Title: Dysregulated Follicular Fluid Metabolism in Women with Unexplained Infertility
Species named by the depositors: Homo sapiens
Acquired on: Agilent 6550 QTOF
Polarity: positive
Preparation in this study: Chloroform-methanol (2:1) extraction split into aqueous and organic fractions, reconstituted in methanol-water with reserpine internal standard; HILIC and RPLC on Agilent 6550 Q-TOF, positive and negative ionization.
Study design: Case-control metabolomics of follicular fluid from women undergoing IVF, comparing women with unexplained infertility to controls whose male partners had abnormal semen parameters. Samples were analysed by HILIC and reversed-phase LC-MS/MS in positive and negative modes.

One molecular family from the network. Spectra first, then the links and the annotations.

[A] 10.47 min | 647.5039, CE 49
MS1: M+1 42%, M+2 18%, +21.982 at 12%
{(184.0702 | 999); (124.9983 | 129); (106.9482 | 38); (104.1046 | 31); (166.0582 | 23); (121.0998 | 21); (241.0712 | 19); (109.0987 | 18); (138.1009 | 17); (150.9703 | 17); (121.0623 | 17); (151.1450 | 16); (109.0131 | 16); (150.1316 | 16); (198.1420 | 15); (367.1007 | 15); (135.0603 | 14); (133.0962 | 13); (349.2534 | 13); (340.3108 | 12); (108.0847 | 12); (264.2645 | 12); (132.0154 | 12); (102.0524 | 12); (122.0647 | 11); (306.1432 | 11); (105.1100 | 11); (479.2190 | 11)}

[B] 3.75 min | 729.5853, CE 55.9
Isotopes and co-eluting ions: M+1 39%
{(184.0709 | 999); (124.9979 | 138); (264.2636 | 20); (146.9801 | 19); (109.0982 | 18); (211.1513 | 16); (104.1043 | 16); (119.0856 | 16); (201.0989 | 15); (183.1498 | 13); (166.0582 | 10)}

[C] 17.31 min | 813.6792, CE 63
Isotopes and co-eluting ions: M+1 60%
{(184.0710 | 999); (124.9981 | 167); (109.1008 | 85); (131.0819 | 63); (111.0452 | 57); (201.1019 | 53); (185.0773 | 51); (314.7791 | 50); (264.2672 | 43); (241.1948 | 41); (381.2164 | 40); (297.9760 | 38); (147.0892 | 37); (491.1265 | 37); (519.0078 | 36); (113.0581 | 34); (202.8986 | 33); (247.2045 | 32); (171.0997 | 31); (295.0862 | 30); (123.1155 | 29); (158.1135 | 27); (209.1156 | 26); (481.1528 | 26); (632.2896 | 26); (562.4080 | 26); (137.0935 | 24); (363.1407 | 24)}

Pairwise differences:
B - A: 82.0813 (+C6H10)
C - B: 84.0940 (+C6H12)

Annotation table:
B: Lipid: SM 36:2;O2 (C41H81N2O6P, [M+H]+).
A: sphingomyelin; SM 30:1;O2; C35H71N2O6P; [M+H]+.
C: Fragment formulas: 184.0710 C5H15NO4P+, 124.9981 C2H6O4P+, 109.1008 C8H13+. Fragments are those of a sphingomyelin. Mass fits SM 42:2;O2, C47H93N2O6P, as [M+H]+. Sum composition; the individual chains are not resolved.
